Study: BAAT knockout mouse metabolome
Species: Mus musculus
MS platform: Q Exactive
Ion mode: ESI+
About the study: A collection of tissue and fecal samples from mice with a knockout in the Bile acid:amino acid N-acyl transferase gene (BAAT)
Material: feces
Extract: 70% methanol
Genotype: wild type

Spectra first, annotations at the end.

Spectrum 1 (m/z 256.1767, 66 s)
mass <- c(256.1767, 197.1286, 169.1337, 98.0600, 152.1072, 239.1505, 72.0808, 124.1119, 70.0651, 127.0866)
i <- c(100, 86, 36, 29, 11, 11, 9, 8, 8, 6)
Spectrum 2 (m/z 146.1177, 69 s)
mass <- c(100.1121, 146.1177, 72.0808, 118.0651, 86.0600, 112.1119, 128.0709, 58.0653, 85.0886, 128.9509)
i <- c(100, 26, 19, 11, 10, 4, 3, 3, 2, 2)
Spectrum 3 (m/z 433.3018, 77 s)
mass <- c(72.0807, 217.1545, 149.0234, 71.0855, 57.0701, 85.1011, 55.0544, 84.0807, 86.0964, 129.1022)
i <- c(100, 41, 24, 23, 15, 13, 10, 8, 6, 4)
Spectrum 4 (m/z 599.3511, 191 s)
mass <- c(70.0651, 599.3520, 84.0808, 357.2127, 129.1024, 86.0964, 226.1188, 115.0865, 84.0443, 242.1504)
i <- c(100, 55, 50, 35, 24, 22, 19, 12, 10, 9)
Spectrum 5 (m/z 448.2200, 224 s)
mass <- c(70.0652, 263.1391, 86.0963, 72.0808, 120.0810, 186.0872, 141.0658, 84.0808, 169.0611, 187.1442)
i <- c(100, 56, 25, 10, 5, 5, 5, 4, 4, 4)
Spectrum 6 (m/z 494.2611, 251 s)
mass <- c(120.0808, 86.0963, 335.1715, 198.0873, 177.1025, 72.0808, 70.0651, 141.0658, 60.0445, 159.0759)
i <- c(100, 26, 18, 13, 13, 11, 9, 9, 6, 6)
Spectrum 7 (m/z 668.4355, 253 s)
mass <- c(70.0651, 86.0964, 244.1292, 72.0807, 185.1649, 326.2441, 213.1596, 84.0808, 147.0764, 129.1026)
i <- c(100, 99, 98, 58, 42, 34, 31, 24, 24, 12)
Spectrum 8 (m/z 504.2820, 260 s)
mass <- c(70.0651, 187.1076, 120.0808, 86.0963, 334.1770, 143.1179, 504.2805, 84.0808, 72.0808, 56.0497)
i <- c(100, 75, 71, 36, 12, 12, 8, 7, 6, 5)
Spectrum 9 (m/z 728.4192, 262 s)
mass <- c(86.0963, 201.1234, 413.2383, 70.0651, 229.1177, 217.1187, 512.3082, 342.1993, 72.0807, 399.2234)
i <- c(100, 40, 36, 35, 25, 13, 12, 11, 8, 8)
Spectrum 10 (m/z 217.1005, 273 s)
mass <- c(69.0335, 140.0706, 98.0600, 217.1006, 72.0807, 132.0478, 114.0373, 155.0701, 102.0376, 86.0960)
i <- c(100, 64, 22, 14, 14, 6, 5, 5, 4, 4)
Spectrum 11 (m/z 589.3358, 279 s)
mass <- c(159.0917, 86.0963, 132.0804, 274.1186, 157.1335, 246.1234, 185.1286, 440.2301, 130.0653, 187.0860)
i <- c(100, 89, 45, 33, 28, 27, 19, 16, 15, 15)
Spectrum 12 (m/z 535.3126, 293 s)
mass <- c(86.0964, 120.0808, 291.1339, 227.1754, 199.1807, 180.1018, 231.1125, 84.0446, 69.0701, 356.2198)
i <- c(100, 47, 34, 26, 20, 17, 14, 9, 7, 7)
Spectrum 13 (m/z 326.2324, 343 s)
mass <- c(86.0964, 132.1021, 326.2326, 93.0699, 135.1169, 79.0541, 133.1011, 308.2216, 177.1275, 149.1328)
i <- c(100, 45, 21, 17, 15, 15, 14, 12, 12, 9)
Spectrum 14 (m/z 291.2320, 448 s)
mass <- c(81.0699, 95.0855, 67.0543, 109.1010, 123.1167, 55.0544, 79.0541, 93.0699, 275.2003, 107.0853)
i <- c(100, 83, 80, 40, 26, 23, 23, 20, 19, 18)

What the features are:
1 (256.1767): Likely formula C11H21N5O2 ([M+H]+, ion C11H22N5O2+). Confidence 0.99.
Candidates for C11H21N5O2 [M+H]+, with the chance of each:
- CC(C)C1NC(=O)C(CCCNC(=N)N)NC1=O (in silico), p=0.20
- other, p=0.80
Peak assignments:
- 70.0651 C4H8N+
- 72.0808 C4H10N+
- 98.0600 C5H8NO+
- 124.1119 C8H14N+
- 127.0866 C6H11N2O+
- 152.1072 C9H14NO+
- 169.1337 C9H17N2O+ (loss of C2H5N3O)
- 197.1286 C10H17N2O2+ (loss of CH5N3)
- 239.1505 C11H19N4O2+ (loss of NH3)
- 256.1767 C11H22N5O2+ (precursor)
2 (146.1177): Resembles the [M+H]+ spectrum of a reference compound (CCNC(CC(C)C)C(=O)O, m/z 160.1332); the precursor differs by -CH2. Formula C7H15NO2, [M+H]+. Suggests one CH2 fewer (demethylated form or lower homolog). The link is tentative.
Peak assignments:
- 58.0653 C3H8N+ (loss of C4H8O2)
- 72.0808 C4H10N+ (loss of C3H6O2)
- 100.1121 C6H14N+ (loss of CH2O2)
- 146.1177 C7H16NO2+ (precursor)
3 (433.3018): The ion is C20H41N4O6+.
Candidates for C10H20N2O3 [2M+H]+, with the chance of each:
- Valylvaline, CC(C)C(N)C(=O)NC(C(=O)O)C(C)C, p=0.30
- 2-(2-aminopentanoylamino)-3-methylbutanoic acid, CCCC(N)C(=O)NC(C(=O)O)C(C)C, p=0.05
- other, p=0.65
Peak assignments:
- 55.0544 C4H7+
- 57.0701 C4H9+
- 71.0855 C5H11+
- 72.0807 C4H10N+
- 84.0807 C5H10N+
- 85.1011 C6H13+
- 86.0964 C5H12N+
- 149.0234 C8H5O3+
- 217.1545 C10H21N2O3+
4 (599.3511): Likely formula C26H46N8O8 ([M+H]+, ion C26H47N8O8+).
Candidates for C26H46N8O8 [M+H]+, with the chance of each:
- CC(C)CC(NC(=O)C(CCC(N)=O)NC(=O)C1CCCN1C(=O)C(CC(N)=O)NC(=O)C(N)CCCCN)C(=O)O (in silico), p=0.07
- CCC(C)C(NC(=O)C(CCC(N)=O)NC(=O)C1CCCN1C(=O)C(CC(N)=O)NC(=O)C(N)CCCCN)C(=O)O (in silico), p=0.03
- other, p=0.90
Peak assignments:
- 70.0651 C4H8N+
- 84.0443 C4H6NO+
- 84.0808 C5H10N+
- 86.0964 C5H12N+
- 115.0865 C5H11N2O+
- 129.1024 C6H13N2O+
- 226.1188 C10H16N3O3+
- 242.1504 C11H20N3O3+
- 357.2127 C16H29N4O5+
- 599.3520 C26H47N8O8+ (precursor)
5 (448.2200): Likely formula C21H29N5O6 ([M+H]+, ion C21H30N5O6+). Class: Polypeptides. Confidence 0.98.
Candidates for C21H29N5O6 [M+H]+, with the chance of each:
- CC(NC(=O)C(N)CC(N)=O)C(=O)N1CCCC1C(=O)NC(Cc1ccccc1)C(=O)O (in silico), p=0.13
- NCC(=O)NC(CCC(N)=O)C(=O)N1CCCC1C(=O)NC(Cc1ccccc1)C(=O)O, p=0.10
- other, p=0.77
Peak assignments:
- 70.0652 C4H8N+
- 72.0808 C4H10N+
- 86.0963 C5H12N+
- 120.0810 C8H10N+
- 141.0658 C6H9N2O2+
- 186.0872 C7H12N3O3+
- 263.1391 C14H19N2O3+
6 (494.2611): Likely formula C23H35N5O7 ([M+H]+, ion C23H36N5O7+). Class: Polypeptides.
Peak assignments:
- 60.0445 C2H6NO+
- 70.0651 C4H8N+
- 72.0808 C4H10N+
- 86.0963 C5H12N+
- 120.0808 C8H10N+
- 141.0658 C6H9N2O2+
- 159.0759 C6H11N2O3+
- 177.1025 C10H13N2O+
- 198.0873 C8H12N3O3+
- 335.1715 C16H23N4O4+
7 (668.4355): Likely formula C32H57N7O8 ([M+H]+, ion C32H58N7O8+). Confidence 0.90.
Peak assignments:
- 70.0651 C4H8N+
- 72.0807 C4H10N+
- 84.0808 C5H10N+
- 86.0964 C5H12N+
- 129.1026 C6H13N2O+
- 147.0764 C5H11N2O3+
- 185.1649 C10H21N2O+
- 213.1596 C11H21N2O2+
- 244.1292 C10H18N3O4+
- 326.2441 C17H32N3O3+
8 (504.2820): Likely formula C25H37N5O6 ([M+H]+, ion C25H38N5O6+).
Candidates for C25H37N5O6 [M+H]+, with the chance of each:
- CCC(C)C(NC(=O)CN)C(=O)NC(Cc1ccccc1)C(=O)N1CCCC1C(=O)NC(C)C(=O)O (in silico), p=0.18
- other, p=0.82
Peak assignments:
- 56.0497 C3H6N+
- 70.0651 C4H8N+
- 72.0808 C4H10N+
- 84.0808 C5H10N+
- 86.0963 C5H12N+
- 120.0808 C8H10N+
- 143.1179 C7H15N2O+
- 187.1076 C8H15N2O3+
- 334.1770 C17H24N3O4+
- 504.2805 C25H38N5O6+ (precursor)
9 (728.4192): Likely formula C33H57N7O11 ([M+H]+, ion C33H58N7O11+). Confidence 0.95.
Peak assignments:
- 70.0651 C4H8N+
- 72.0807 C4H10N+
- 86.0963 C5H12N+
- 201.1234 C9H17N2O3+
- 229.1177 C10H17N2O4+
10 (217.1005): Ion formula probably C9H17N2O2S+. Class: Carboxylic acids and derivatives. Confidence 0.84.
Peak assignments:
- 69.0335 C4H5O+
- 72.0807 C4H10N+
- 98.0600 C5H8NO+
- 102.0376 C4H8NS+
- 114.0373 C5H8NS+
- 132.0478 C5H10NOS+ (loss of C4H7NO)
- 140.0706 C7H10NO2+ (loss of C2H7NS)
- 217.1006 C9H17N2O2S+ (precursor)
11 (589.3358): Likely formula C29H44N6O7 ([M+H]+, ion C29H45N6O7+). Confidence 0.97.
Peak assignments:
- 86.0963 C5H12N+
- 130.0653 C9H8N+
- 132.0804 C9H10N+
- 157.1335 C8H17N2O+
- 159.0917 C10H11N2+
- 185.1286 C9H17N2O2+
- 187.0860 C11H11N2O+
- 246.1234 C13H16N3O2+
- 274.1186 C14H16N3O3+
- 440.2301 C23H30N5O4+
12 (535.3126): Likely formula C27H42N4O7 ([M+H]+, ion C27H43N4O7+). Confidence 0.99.
Peak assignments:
- 69.0701 C5H9+
- 84.0446 C4H6NO+
- 86.0964 C5H12N+
- 120.0808 C8H10N+
- 180.1018 C10H14NO2+
- 199.1807 C11H23N2O+
- 227.1754 C12H23N2O2+
- 231.1125 C13H15N2O2+
- 291.1339 C15H19N2O4+
13 (326.2324): Level 3: related to FA 10:1 amide of leucine, with +C2H2O (+42.0106 Da). Ion C18H32NO4+, neutral C18H31NO4. The link is tentative.
Peak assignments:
- 79.0541 C6H7+
- 86.0964 C5H12N+
- 93.0699 C7H9+
- 132.1021 C6H14NO2+
- 135.1169 C10H15+
- 177.1275 C12H17O+
- 308.2216 C18H30NO3+ (loss of H2O)
- 326.2326 C18H32NO4+ (precursor)
14 (291.2320): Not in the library, but it fragments like FA 18:3 ethyl ester offset by -16.0313 = -CH4. Likely C19H30O2, observed as [M+H]+. The link is tentative.
Peak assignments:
- 55.0544 C4H7+
- 67.0543 C5H7+
- 79.0541 C6H7+
- 81.0699 C6H9+
- 93.0699 C7H9+
- 95.0855 C7H11+
- 107.0853 C8H11+
- 109.1010 C8H13+
- 123.1167 C9H15+
